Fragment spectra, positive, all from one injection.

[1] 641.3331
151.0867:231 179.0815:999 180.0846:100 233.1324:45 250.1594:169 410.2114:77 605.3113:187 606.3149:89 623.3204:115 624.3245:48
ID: C37H45N4O6+; most likely C37H44N4O6 as [M+H]+. No structure assigned. Class: Benzene and substituted derivatives. (p = 0.97). Elutes at 312 s.

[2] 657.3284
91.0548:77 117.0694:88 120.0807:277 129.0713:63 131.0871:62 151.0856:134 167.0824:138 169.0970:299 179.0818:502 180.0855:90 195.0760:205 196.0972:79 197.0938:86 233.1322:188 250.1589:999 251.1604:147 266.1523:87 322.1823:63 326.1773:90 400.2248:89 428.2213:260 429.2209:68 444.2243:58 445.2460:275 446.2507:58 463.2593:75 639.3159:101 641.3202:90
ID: C30H42FN10O6+ fits the precursor and fragments; [M+H]+ of C30H41FN10O6. Structure not assigned. Elutes at 319 s.

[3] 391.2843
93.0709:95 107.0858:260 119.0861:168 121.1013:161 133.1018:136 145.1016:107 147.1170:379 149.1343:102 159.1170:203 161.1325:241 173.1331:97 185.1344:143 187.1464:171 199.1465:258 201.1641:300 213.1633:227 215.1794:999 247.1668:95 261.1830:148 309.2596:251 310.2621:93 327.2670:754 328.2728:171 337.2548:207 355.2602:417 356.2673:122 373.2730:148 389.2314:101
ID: Peaks explained: 215.1794 C16H23+, 147.1170 C11H15+. [M+H]+, C24H38O4, CC(CCC(=O)O)C1CCC2C3CCC4CC(O)CCC4(C)C3CC(=O)C12C, 12-Ketolithocholic acid [level 2]. Class: Lipids and lipid-like molecules > Steroids and steroid derivatives. Elutes at 323 s.

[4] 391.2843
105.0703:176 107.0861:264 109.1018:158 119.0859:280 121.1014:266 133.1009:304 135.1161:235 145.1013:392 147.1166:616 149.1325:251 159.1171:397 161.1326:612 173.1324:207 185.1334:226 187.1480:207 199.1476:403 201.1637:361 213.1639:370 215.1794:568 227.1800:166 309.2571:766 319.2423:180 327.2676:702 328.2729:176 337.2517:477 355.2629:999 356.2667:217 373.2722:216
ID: Peaks explained: 355.2629 C24H35O2+, 215.1794 C16H23+, 199.1476 C15H19+, 161.1326 C12H17+, 159.1171 C12H15+, 147.1166 C11H15+. [M+H]+, C24H38O4, CC(CCC(=O)O)C1CCC2C3CCC4CC(O)CCC4(C)C3CC(=O)C12C, 12-Ketolithocholic acid [level 2]. (Steroids and steroid derivatives). Elutes at 328 s.

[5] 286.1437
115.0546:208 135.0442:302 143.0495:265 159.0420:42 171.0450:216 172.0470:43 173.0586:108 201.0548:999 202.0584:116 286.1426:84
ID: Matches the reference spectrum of Piperine. Formula C17H19NO3, ion [M+H]+, structure O=C(C=CC=Cc1ccc2c(c1)OCO2)N1CCCCC1. Compound class: Alkaloids and derivatives. Elutes at 331 s.

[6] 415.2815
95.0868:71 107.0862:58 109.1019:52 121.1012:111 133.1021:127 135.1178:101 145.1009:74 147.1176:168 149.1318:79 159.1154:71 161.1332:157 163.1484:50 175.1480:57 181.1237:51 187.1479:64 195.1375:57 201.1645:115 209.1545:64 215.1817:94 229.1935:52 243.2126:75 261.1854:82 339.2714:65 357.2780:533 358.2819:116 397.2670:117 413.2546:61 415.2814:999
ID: Peaks explained: 357.2780 C22H38NaO2+, 201.1645 C15H21+, 161.1332 C12H17+, 147.1176 C11H15+, 133.1021 C10H13+, 121.1012 C9H13+. The ion is C24H40NaO4+. Class: Steroids and steroid derivatives. Possibly formed in the source. (p = 1.00). Elutes at 334 s.

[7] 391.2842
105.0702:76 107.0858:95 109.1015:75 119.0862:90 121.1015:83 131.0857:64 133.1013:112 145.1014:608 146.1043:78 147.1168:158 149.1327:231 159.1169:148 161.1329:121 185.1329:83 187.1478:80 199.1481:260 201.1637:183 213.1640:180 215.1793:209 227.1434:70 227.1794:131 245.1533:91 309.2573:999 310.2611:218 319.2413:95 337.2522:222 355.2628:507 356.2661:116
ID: Putatively 12-Ketolithocholic acid (C24H38O4, [M+H]+): CC(CCC(=O)O)C1CCC2C3CCC4CC(O)CCC4(C)C3CC(=O)C12C. (Lipids and lipid-like molecules / Steroids and steroid derivatives). Elutes at 338 s.

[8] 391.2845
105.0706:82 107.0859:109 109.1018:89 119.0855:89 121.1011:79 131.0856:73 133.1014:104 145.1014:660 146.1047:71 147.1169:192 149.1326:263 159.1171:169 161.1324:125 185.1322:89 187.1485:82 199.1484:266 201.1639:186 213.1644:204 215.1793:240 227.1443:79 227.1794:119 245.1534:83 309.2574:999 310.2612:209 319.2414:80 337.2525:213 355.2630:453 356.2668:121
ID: Level 2: 12-Ketolithocholic acid | C24H38O4 | [M+H]+ | CC(CCC(=O)O)C1CCC2C3CCC4CC(O)CCC4(C)C3CC(=O)C12C. Class: Lipids and lipid-like molecules > Steroids and steroid derivatives. Elutes at 339 s.

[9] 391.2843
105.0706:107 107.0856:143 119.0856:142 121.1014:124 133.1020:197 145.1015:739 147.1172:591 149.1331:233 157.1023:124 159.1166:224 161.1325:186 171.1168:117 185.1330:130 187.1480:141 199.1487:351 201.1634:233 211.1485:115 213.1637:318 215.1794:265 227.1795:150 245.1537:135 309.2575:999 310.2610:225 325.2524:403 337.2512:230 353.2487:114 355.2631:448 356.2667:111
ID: Fragment formulas: 355.2631 C24H35O2+, 309.2575 C23H33+, 213.1637 C16H21+, 199.1487 C15H19+, 147.1172 C11H15+, 145.1015 C11H13+. Level 2: 12-Ketolithocholic acid | C24H38O4 | [M+H]+ | CC(CCC(=O)O)C1CCC2C3CCC4CC(O)CCC4(C)C3CC(=O)C12C. Belongs to Steroids and steroid derivatives. Elutes at 341 s.

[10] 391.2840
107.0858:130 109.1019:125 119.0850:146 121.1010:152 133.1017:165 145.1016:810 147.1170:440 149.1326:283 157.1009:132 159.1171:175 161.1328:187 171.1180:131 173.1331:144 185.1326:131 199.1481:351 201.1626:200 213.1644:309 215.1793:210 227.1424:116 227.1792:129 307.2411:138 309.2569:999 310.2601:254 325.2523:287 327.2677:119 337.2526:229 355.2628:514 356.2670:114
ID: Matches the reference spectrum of 12-Ketolithocholic acid. Formula C24H38O4, ion [M+H]+, structure CC(CCC(=O)O)C1CCC2C3CCC4CC(O)CCC4(C)C3CC(=O)C12C. Class: Steroids and steroid derivatives. Elutes at 343 s.

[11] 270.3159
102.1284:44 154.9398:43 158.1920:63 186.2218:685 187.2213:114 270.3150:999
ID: Main product ions: 186.2218 C12H28N+, 102.1284 C6H16N+. The ion is C18H40N+. Class: Organonitrogen compounds. (p = 1.00). Elutes at 349 s.

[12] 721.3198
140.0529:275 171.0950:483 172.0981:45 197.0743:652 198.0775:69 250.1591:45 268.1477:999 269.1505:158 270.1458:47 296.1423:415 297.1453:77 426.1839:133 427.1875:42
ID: Fragments: 426.1839 C15H32N5O5S2+, 270.1458 C12H20N3O4+, 268.1477 C13H22N3OS+, 197.0743 C9H13N2OS+, 171.0950 C8H15N2S+, 140.0529 C7H10NS+. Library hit: Ritonavir; C37H48N6O5S2; [M+H]+; CC(C)c1nc(CN(C)C(=O)NC(C(=O)NC(Cc2ccccc2)CC(O)C(Cc2ccccc2)NC(=O)OCc2cncs2)C(C)C)cs1. Class: Carboxylic acids and derivatives. Elutes at 362 s.

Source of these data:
Organism: Homo sapiens
MS platform: maXis
Preparation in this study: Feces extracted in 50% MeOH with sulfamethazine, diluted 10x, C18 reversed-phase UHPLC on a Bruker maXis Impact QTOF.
Extract: 50% methanol
Treatment: with buffer
Material: feces
Clinical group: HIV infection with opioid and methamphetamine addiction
Method: C18 RP-UHPLC, Bruker maXis Impact
Study: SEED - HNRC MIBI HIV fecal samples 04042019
Keywords: CMI, SEED, HIV, fecal, Human
